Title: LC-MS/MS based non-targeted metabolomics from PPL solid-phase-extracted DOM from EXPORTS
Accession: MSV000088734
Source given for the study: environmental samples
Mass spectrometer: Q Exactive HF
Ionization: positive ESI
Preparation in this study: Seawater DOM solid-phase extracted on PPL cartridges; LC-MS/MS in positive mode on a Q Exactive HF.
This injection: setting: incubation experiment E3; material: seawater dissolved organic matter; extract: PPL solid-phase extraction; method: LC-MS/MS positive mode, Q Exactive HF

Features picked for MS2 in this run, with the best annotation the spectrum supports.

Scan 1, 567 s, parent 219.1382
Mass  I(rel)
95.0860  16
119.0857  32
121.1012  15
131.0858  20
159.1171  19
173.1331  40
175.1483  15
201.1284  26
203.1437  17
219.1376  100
The ion is C14H19O2+. Estimated probability 1.00.
Fragment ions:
219.1376 C14H19O2+ precursor
201.1284 C14H17O+ (loss of H2O)
175.1483 C13H19+ (loss of CO2)
173.1331 C13H17+ (loss of CH2O2)
159.1171 C12H15+ (loss of C2H4O2)
131.0858 C10H11+ (loss of C4H8O2)
121.1012 C9H13+ (loss of C5H6O2)
119.0857 C9H11+ (loss of C5H8O2)
95.0860 C7H11+ (loss of C7H8O2)

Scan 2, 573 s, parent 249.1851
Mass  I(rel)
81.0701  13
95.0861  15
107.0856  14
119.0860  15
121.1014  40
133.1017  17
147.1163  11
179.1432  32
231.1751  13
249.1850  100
The ion is C16H25O2+. Estimated probability 1.00.
Fragment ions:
249.1850 C16H25O2+ precursor
231.1751 C16H23O+ (loss of H2O)
179.1432 C12H19O+ (loss of C4H6O)
147.1163 C11H15+ (loss of C5H10O2)
133.1017 C10H13+ (loss of C6H12O2)
121.1014 C9H13+ (loss of C7H12O2)
119.0860 C9H11+ (loss of C7H14O2)
107.0856 C8H11+ (loss of C8H14O2)
95.0861 C7H11+ (loss of C9H14O2)
81.0701 C6H9+ (loss of C10H16O2)

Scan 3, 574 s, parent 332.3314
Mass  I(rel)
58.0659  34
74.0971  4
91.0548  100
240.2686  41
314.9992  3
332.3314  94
Benzyl-dimethyl-tetradecylammonium, CCCCCCCCCCCCCC[N+](C)(C)Cc1ccccc1 or a close isomer (C23H42N, [M]+). Class: Benzene and substituted derivatives. Estimated probability 0.96.
Fragment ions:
332.3314 C23H42N+ precursor
240.2686 C16H34N+ (loss of C7H8)
91.0548 C7H7+
74.0971 C4H12N+
58.0659 C3H8N+
Possible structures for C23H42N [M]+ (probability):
Benzyl-dimethyl-tetradecylammonium, CCCCCCCCCCCCCC[N+](C)(C)Cc1ccccc1, p=0.96
other, p=0.04

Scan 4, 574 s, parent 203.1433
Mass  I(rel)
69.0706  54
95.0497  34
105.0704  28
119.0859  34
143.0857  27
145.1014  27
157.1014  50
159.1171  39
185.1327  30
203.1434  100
The ion is C14H19O+. Estimated probability 1.00.
Fragment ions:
203.1434 C14H19O+ precursor
185.1327 C14H17+ (loss of H2O)
159.1171 C12H15+ (loss of C2H4O)
157.1014 C12H13+ (loss of C2H6O)
145.1014 C11H13+ (loss of C3H6O)
143.0857 C11H11+ (loss of C3H8O)
119.0859 C9H11+ (loss of C5H8O)
105.0704 C8H9+ (loss of C6H10O)
95.0497 C6H7O+ (loss of C8H12)
69.0706 C5H9+ (loss of C9H10O)

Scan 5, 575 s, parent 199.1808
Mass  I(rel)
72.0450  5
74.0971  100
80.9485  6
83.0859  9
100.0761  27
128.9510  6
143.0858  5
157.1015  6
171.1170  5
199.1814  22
Ion C11H23N2O+, likely [M+H]+ of C11H22N2O; structure open. Class: Organic carbonic acids and derivatives. Estimated probability 0.95.
Fragment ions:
199.1814 C11H23N2O+ precursor
100.0761 C5H10NO+ (loss of C6H13N)
83.0859 C6H11+ (loss of C5H12N2O)
74.0971 C4H12N+ (loss of C7H11NO)
72.0450 C3H6NO+ (loss of C8H17N)
Possible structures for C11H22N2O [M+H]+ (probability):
3-cyclohexyl-1,1-diethylurea, CCN(CC)C(=O)NC1CCCCC1, p=0.27
other, p=0.73

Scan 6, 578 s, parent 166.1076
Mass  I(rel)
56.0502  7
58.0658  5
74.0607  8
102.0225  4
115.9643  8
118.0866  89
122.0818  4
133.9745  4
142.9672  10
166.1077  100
The ion is C6H16NO4+. Estimated probability 0.93.
Fragment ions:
166.1077 C6H16NO4+ precursor
122.0818 C4H12NO3+ (loss of C2H4O)
118.0866 C5H12NO2+ (loss of CH4O2)
74.0607 C3H8NO+ (loss of C3H8O3)
58.0658 C3H8N+ (loss of C3H8O4)
56.0502 C3H6N+ (loss of C3H10O4)
Possible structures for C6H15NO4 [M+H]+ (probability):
2-hydroxy-N,N-bis(2-hydroxyethyl)ethanamine oxide, [O-][N+](CCO)(CCO)CCO, p=0.48
other, p=0.52

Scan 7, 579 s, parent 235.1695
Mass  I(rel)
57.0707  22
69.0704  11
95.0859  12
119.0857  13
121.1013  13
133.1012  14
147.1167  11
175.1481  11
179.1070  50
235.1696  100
The ion is C15H23O2+. Estimated probability 1.00.
Fragment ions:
235.1696 C15H23O2+ precursor
179.1070 C11H15O2+ (loss of C4H8)
175.1481 C13H19+ (loss of C2H4O2)
147.1167 C11H15+ (loss of C4H8O2)
133.1012 C10H13+ (loss of C5H10O2)
121.1013 C9H13+ (loss of C6H10O2)
119.0857 C9H11+ (loss of C6H12O2)
95.0859 C7H11+ (loss of C8H12O2)
69.0704 C5H9+ (loss of C10H14O2)
57.0707 C4H9+ (loss of C11H14O2)

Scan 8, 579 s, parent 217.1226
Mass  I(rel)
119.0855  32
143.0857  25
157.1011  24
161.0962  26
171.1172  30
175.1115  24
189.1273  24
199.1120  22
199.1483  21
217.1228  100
The ion is C14H17O2+. Estimated probability 1.00.
Fragment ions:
217.1228 C14H17O2+ precursor
199.1120 C14H15O+ (loss of H2O)
189.1273 C13H17O+ (loss of CO)
175.1115 C12H15O+ (loss of C2H2O)
171.1172 C13H15+ (loss of CH2O2)
161.0962 C11H13O+ (loss of C3H4O)
157.1011 C12H13+ (loss of C2H4O2)
143.0857 C11H11+ (loss of C3H6O2)
119.0855 C9H11+ (loss of C5H6O2)

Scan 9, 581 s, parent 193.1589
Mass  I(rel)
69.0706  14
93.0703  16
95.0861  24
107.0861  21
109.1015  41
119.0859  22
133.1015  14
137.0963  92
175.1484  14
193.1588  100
Ion C13H21O+, likely [M+H]+ of C13H20O; structure open. Estimated probability 0.80.
Fragment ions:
193.1588 C13H21O+ precursor
175.1484 C13H19+ (loss of H2O)
137.0963 C9H13O+ (loss of C4H8)
133.1015 C10H13+ (loss of C3H8O)
119.0859 C9H11+ (loss of C4H10O)
109.1015 C8H13+ (loss of C5H8O)
107.0861 C8H11+ (loss of C5H10O)
95.0861 C7H11+ (loss of C6H10O)
93.0703 C7H9+ (loss of C6H12O)
69.0706 C5H9+ (loss of C8H12O)
Possible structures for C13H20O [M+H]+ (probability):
beta-ionone, CC(=O)C=CC1=C(C)CCCC1(C)C, p=0.29
2-methyl-3-(2,6,6-trimethylcyclohex-2-en-1-yl)prop-2-enal, CC(C=O)=CC1C(C)=CCCC1(C)C, p=0.04
3a,6-dimethyl-6a-propan-2-yl-3,4-dihydro-1H-pentalen-2-one, CC1=CCC2(C)CC(=O)CC12C(C)C, p=0.04
CC(C)=C1CCC2(C)CC(=O)CC12C, p=0.03
other, p=0.60

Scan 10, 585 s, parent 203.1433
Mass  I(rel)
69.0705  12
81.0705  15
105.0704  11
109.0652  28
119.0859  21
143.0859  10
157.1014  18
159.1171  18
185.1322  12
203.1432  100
The ion is C14H19O+. Estimated probability 1.00.
Fragment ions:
203.1432 C14H19O+ precursor
185.1322 C14H17+ (loss of H2O)
159.1171 C12H15+ (loss of C2H4O)
157.1014 C12H13+ (loss of C2H6O)
143.0859 C11H11+ (loss of C3H8O)
119.0859 C9H11+ (loss of C5H8O)
109.0652 C7H9O+ (loss of C7H10)
105.0704 C8H9+ (loss of C6H10O)
81.0705 C6H9+ (loss of C8H10O)
69.0705 C5H9+ (loss of C9H10O)

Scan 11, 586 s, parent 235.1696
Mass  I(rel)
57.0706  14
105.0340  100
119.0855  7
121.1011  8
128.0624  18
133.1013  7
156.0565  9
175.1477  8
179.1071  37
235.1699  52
The ion is C15H23O2+. Estimated probability 1.00.
Fragment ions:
235.1699 C15H23O2+ precursor
179.1071 C11H15O2+ (loss of C4H8)
133.1013 C10H13+ (loss of C5H10O2)
128.0624 C10H8+•
121.1011 C9H13+ (loss of C6H10O2)
119.0855 C9H11+ (loss of C6H12O2)
105.0340 C7H5O+ (loss of C8H18O)
57.0706 C4H9+ (loss of C11H14O2)

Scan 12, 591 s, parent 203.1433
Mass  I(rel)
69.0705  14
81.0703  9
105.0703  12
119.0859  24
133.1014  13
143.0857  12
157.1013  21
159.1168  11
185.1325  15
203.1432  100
The ion is C14H19O+. Estimated probability 1.00.
Fragment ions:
203.1432 C14H19O+ precursor
185.1325 C14H17+ (loss of H2O)
159.1168 C12H15+ (loss of C2H4O)
157.1013 C12H13+ (loss of C2H6O)
143.0857 C11H11+ (loss of C3H8O)
133.1014 C10H13+ (loss of C4H6O)
119.0859 C9H11+ (loss of C5H8O)
105.0703 C8H9+ (loss of C6H10O)
81.0703 C6H9+ (loss of C8H10O)
69.0705 C5H9+ (loss of C9H10O)

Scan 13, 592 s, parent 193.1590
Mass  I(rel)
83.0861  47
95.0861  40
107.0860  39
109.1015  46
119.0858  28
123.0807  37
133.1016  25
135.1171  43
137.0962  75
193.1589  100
Level 3: related to the [M+H]+ ion of Nootkatone, C=C(C)C1CCC2=CC(=O)CC(C)C2(C)C1, with -C2H2 (-26.0157 Da). That gives C13H20O ([M+H]+). Likely change: C2H2 fewer. The link is tentative.
Fragment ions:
193.1589 C13H21O+ precursor
137.0962 C9H13O+ (loss of C4H8)
135.1171 C10H15+ (loss of C3H6O)
133.1016 C10H13+ (loss of C3H8O)
123.0807 C8H11O+ (loss of C5H10)
119.0858 C9H11+ (loss of C4H10O)
109.1015 C8H13+ (loss of C5H8O)
107.0860 C8H11+ (loss of C5H10O)
95.0861 C7H11+ (loss of C6H10O)
83.0861 C6H11+ (loss of C7H10O)

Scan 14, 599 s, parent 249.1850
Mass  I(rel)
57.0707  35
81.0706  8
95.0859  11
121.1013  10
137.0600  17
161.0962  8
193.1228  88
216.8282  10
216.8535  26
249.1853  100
Ion C16H25O2+, likely [M+H]+ of C16H24O2; structure open. Estimated probability 0.92.
Fragment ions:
249.1853 C16H25O2+ precursor
193.1228 C12H17O2+ (loss of C4H8)
161.0962 C11H13O+ (loss of C5H12O)
137.0600 C8H9O2+ (loss of C8H16)
121.1013 C9H13+ (loss of C7H12O2)
95.0859 C7H11+ (loss of C9H14O2)
81.0706 C6H9+ (loss of C10H16O2)
57.0707 C4H9+ (loss of C12H16O2)
Possible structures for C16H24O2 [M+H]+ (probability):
3',5'-Bis(tert-butyl)-4'-hydroxyacetophenone, CC(=O)c1cc(C(C)(C)C)c(O)c(C(C)(C)C)c1, p=0.08
CC(C)(C)C1=CC(=CCO)C=C(C(C)(C)C)C1=O, p=0.04
other, p=0.88

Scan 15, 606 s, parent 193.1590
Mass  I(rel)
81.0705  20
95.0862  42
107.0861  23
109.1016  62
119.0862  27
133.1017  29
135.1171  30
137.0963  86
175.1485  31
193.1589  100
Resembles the [M+H-2H2O]+ spectrum of 12-Hydroxy lauric acid (O=C(O)CCCCCCCCCCCO, m/z 181.1587); the precursor differs by +C. Ion formula C13H21O+. The formula is firmer than the structure.
Fragment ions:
193.1589 C13H21O+ precursor
175.1485 C13H19+ (loss of H2O)
137.0963 C9H13O+ (loss of C4H8)
135.1171 C10H15+ (loss of C3H6O)
133.1017 C10H13+ (loss of C3H8O)
119.0862 C9H11+ (loss of C4H10O)
109.1016 C8H13+ (loss of C5H8O)
107.0861 C8H11+ (loss of C5H10O)
95.0862 C7H11+ (loss of C6H10O)
81.0705 C6H9+ (loss of C7H12O)

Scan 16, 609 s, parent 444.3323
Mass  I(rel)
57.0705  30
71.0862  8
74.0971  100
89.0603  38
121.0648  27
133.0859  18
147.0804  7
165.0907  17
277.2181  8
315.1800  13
The ion is C24H46NO6+. Class: Benzene and substituted derivatives. Estimated probability 1.00.
Fragment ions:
165.0907 C10H13O2+
147.0804 C10H11O+
121.0648 C8H9O+
71.0862 C5H11+
57.0705 C4H9+

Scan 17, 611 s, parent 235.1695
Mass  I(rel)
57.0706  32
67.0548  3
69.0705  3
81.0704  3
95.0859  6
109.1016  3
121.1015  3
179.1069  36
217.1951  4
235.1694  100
Ion C15H23O2+, likely [M+H]+ of C15H22O2; structure open. Estimated probability 0.98.
Fragment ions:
235.1694 C15H23O2+ precursor
179.1069 C11H15O2+ (loss of C4H8)
121.1015 C9H13+ (loss of C6H10O2)
109.1016 C8H13+ (loss of C7H10O2)
95.0859 C7H11+ (loss of C8H12O2)
81.0704 C6H9+ (loss of C9H14O2)
69.0705 C5H9+ (loss of C10H14O2)
67.0548 C5H7+ (loss of C10H16O2)
57.0706 C4H9+ (loss of C11H14O2)
Possible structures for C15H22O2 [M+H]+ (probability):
3,5-Ditert-butyl-4-hydroxybenzaldehyde, CC(C)(C)c1cc(C=O)cc(C(C)(C)C)c1O, p=0.22
3,5-Di-tert-butylsalicylaldehyde, CC(C)(C)c1cc(C=O)c(O)c(C(C)(C)C)c1, p=0.13
3,5-Di-tert-butylbenzoic acid, CC(C)(C)c1cc(C(=O)O)cc(C(C)(C)C)c1, p=0.04
other, p=0.61

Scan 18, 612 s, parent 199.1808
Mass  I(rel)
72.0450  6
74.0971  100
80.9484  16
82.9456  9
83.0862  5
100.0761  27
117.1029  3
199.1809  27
Ion C11H23N2O+, likely [M+H]+ of C11H22N2O; structure open. Class: Organic carbonic acids and derivatives. Estimated probability 0.94.
Fragment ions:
199.1809 C11H23N2O+ precursor
100.0761 C5H10NO+ (loss of C6H13N)
83.0862 C6H11+ (loss of C5H12N2O)
74.0971 C4H12N+ (loss of C7H11NO)
72.0450 C3H6NO+ (loss of C8H17N)
Possible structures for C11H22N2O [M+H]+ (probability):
3-cyclohexyl-1,1-diethylurea, CCN(CC)C(=O)NC1CCCCC1, p=0.20
other, p=0.80

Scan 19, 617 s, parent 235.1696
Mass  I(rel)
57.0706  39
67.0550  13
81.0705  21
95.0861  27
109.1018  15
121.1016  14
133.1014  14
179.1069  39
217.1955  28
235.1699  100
Ion C15H23O2+, likely [M+H]+ of C15H22O2; structure open. Estimated probability 0.97.
Fragment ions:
235.1699 C15H23O2+ precursor
179.1069 C11H15O2+ (loss of C4H8)
133.1014 C10H13+ (loss of C5H10O2)
121.1016 C9H13+ (loss of C6H10O2)
109.1018 C8H13+ (loss of C7H10O2)
95.0861 C7H11+ (loss of C8H12O2)
81.0705 C6H9+ (loss of C9H14O2)
67.0550 C5H7+ (loss of C10H16O2)
57.0706 C4H9+ (loss of C11H14O2)
Possible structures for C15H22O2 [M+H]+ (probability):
3,5-Ditert-butyl-4-hydroxybenzaldehyde, CC(C)(C)c1cc(C=O)cc(C(C)(C)C)c1O, p=0.22
3,5-Di-tert-butylsalicylaldehyde, CC(C)(C)c1cc(C=O)c(O)c(C(C)(C)C)c1, p=0.13
3,5-Di-tert-butylbenzoic acid, CC(C)(C)c1cc(C(=O)O)cc(C(C)(C)C)c1, p=0.04
other, p=0.61

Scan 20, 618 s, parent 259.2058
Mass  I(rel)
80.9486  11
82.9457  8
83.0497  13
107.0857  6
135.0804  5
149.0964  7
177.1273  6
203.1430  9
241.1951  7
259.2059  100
The ion is C18H27O+. Estimated probability 0.99.
Fragment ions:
259.2059 C18H27O+ precursor
241.1951 C18H25+ (loss of H2O)
203.1430 C14H19O+ (loss of C4H8)
177.1273 C12H17O+ (loss of C6H10)
149.0964 C10H13O+ (loss of C8H14)
135.0804 C9H11O+ (loss of C9H16)
107.0857 C8H11+ (loss of C10H16O)
83.0497 C5H7O+ (loss of C13H20)

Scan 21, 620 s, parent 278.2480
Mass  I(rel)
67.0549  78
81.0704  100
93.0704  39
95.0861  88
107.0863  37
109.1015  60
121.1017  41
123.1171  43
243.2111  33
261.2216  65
The ion is C18H32NO+. Class: Fatty Acyls. Estimated probability 0.98.
Fragment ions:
261.2216 C18H29O+ (loss of NH3)
243.2111 C18H27+ (loss of H2O + NH3)
123.1171 C9H15+ (loss of C9H17NO)
121.1017 C9H13+ (loss of C9H19NO)
109.1015 C8H13+ (loss of C10H19NO)
107.0863 C8H11+ (loss of C10H21NO)
95.0861 C7H11+ (loss of C11H21NO)
93.0704 C7H9+ (loss of C11H23NO)
81.0704 C6H9+ (loss of C12H23NO)
67.0549 C5H7+

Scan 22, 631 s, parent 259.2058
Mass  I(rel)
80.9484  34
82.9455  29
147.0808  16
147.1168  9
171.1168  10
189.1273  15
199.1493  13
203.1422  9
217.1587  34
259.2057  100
The ion is C18H27O+. Estimated probability 0.99.
Fragment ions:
259.2057 C18H27O+ precursor
217.1587 C15H21O+ (loss of C3H6)
199.1493 C15H19+ (loss of C3H8O)
189.1273 C13H17O+ (loss of C5H10)
171.1168 C13H15+ (loss of C5H12O)
147.1168 C11H15+ (loss of C7H12O)
147.0808 C10H11O+ (loss of C8H16)

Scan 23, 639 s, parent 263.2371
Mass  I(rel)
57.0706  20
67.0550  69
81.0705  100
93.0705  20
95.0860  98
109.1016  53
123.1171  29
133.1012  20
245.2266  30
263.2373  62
The ion is C18H31O+. Class: Fatty Acyls. Estimated probability 1.00.
Fragment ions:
263.2373 C18H31O+ precursor
245.2266 C18H29+ (loss of H2O)
133.1012 C10H13+ (loss of C8H18O)
123.1171 C9H15+ (loss of C9H16O)
109.1016 C8H13+ (loss of C10H18O)
95.0860 C7H11+ (loss of C11H20O)
93.0705 C7H9+ (loss of C11H22O)
81.0705 C6H9+ (loss of C12H22O)
67.0550 C5H7+ (loss of C13H24O)
57.0706 C4H9+

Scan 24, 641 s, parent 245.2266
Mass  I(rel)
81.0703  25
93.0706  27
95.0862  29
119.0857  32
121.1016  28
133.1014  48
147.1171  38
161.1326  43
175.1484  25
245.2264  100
The ion is C18H29+. Estimated probability 1.00.
Fragment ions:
245.2264 C18H29+ precursor
175.1484 C13H19+ (loss of C5H10)
161.1326 C12H17+ (loss of C6H12)
147.1171 C11H15+ (loss of C7H14)
133.1014 C10H13+ (loss of C8H16)
121.1016 C9H13+ (loss of C9H16)
119.0857 C9H11+ (loss of C9H18)
95.0862 C7H11+ (loss of C11H18)
93.0706 C7H9+ (loss of C11H20)
81.0703 C6H9+ (loss of C12H20)

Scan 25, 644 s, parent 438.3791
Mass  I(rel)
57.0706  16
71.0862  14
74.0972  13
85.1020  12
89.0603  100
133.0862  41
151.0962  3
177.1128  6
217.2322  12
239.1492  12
Ion C23H52NO6+, likely [M+NH4]+ of C23H48O6; structure open. Class: Organooxygen compounds. Estimated probability 0.93.
Fragment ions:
239.1492 C10H23O6+ (loss of C13H29N)
85.1020 C6H13+
71.0862 C5H11+
57.0706 C4H9+
Possible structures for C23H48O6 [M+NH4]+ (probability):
2-[2-[2-[2-(2-tridecoxyethoxy)ethoxy]ethoxy]ethoxy]ethanol, CCCCCCCCCCCCCOCCOCCOCCOCCOCCO, p=0.19
CCCCCCCCCCCC(C)OCCOCCOCCOCCOCCO (in silico), p=0.13
other, p=0.68

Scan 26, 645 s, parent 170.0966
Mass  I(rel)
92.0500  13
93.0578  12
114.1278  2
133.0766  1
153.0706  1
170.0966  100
The ion is C12H12N+. Class: Benzene and substituted derivatives. Estimated probability 1.00.
Fragment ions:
170.0966 C12H12N+ precursor
153.0706 C12H9+ (loss of NH3)
93.0578 C6H7N+•
92.0500 C6H6N+ (loss of C6H6)

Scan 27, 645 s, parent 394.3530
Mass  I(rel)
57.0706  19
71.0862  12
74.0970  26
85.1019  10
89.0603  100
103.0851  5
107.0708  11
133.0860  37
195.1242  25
The ion is C21H48NO5+. Class: Organooxygen compounds. Estimated probability 1.00.
Fragment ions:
195.1242 C8H19O5+ (loss of C13H29N)
107.0708 C4H11O3+
85.1019 C6H13+
71.0862 C5H11+
57.0706 C4H9+

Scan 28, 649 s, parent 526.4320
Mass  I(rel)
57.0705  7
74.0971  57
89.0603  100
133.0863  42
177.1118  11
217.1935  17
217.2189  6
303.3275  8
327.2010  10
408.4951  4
The ion is C27H60NO8+. Class: Organooxygen compounds. Estimated probability 0.91.
Fragment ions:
57.0705 C4H9+

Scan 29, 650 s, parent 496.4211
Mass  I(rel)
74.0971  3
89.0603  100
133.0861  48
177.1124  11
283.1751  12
Ion C26H58NO7+, likely [M+NH4]+ of C26H54O7; structure open. Class: Organooxygen compounds. Estimated probability 0.91.
Fragment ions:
283.1751 C12H27O7+
Possible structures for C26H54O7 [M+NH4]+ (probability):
3,6,9,12,15,18-Hexaoxadotriacontan-1-ol, CCCCCCCCCCCCCCOCCOCCOCCOCCOCCOCCO, p=0.30
CCCCCCCCCCCCC(C)OCCOCCOCCOCCOCCOCCO (in silico), p=0.07
other, p=0.63

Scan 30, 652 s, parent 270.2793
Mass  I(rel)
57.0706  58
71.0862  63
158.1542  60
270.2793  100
Ion C17H36NO+, likely [M+H]+ of C17H35NO; structure open. Estimated probability 0.97.
Fragment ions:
270.2793 C17H36NO+ precursor
158.1542 C9H20NO+ (loss of C8H16)
71.0862 C5H11+ (loss of C12H25NO)
57.0706 C4H9+
Possible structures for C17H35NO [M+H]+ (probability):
N,N-bis(2-ethylhexyl)formamide, CCCCC(CC)CN(C=O)CC(CC)CCCC, p=0.28
N,N-dioctylformamide, CCCCCCCCN(C=O)CCCCCCCC, p=0.06
N-octylnonanamide, CCCCCCCCNC(=O)CCCCCCCC, p=0.04
other, p=0.62

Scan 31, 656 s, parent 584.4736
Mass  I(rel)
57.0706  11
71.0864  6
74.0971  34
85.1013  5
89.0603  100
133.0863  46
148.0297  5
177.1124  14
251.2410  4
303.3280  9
The ion is C30H66NO9+. Class: Organooxygen compounds. Estimated probability 0.97.
Fragment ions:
177.1124 C8H17O4+
133.0863 C6H13O3+
89.0603 C4H9O2+
85.1013 C6H13+
71.0864 C5H11+
57.0706 C4H9+

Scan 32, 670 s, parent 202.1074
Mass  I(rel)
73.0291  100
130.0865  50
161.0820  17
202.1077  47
The ion is C9H16NO4+. Class: Carboxylic acids and derivatives. Estimated probability 0.99.
Fragment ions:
202.1077 C9H16NO4+ precursor
161.0820 C7H13O4+ (loss of C2H3N)
130.0865 C6H12NO2+ (loss of C3H4O2)
73.0291 C3H5O2+ (loss of C6H11NO2)

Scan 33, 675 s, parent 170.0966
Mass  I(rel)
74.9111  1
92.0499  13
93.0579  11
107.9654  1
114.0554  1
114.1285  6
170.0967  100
The ion is C12H12N+. Class: Benzene and substituted derivatives. Estimated probability 1.00.
Fragment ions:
170.0967 C12H12N+ precursor
93.0579 C6H7N+•
92.0499 C6H6N+ (loss of C6H6)

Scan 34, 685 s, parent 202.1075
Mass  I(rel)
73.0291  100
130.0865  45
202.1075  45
The ion is C9H16NO4+. Class: Carboxylic acids and derivatives. Estimated probability 0.99.
Fragment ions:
202.1075 C9H16NO4+ precursor
130.0865 C6H12NO2+ (loss of C3H4O2)
73.0291 C3H5O2+ (loss of C6H11NO2)

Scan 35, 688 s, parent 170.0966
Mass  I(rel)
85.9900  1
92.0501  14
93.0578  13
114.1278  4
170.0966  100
The ion is C12H12N+. Class: Benzene and substituted derivatives. Estimated probability 1.00.
Fragment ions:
170.0966 C12H12N+ precursor
93.0578 C6H7N+•
92.0501 C6H6N+ (loss of C6H6)

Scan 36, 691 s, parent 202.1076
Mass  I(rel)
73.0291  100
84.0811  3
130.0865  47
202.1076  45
The ion is C9H16NO4+. Class: Carboxylic acids and derivatives. Estimated probability 0.99.
Fragment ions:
202.1076 C9H16NO4+ precursor
130.0865 C6H12NO2+ (loss of C3H4O2)
73.0291 C3H5O2+ (loss of C6H11NO2)

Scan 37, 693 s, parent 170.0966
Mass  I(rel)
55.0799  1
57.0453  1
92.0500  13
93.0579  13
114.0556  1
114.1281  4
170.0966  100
The ion is C12H12N+. Class: Benzene and substituted derivatives. Estimated probability 1.00.
Fragment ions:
170.0966 C12H12N+ precursor
93.0579 C6H7N+•
92.0500 C6H6N+ (loss of C6H6)

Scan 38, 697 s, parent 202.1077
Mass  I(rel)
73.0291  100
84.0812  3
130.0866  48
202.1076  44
The ion is C9H16NO4+. Class: Carboxylic acids and derivatives. Estimated probability 0.99.
Fragment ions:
202.1076 C9H16NO4+ precursor
130.0866 C6H12NO2+ (loss of C3H4O2)
73.0291 C3H5O2+ (loss of C6H11NO2)
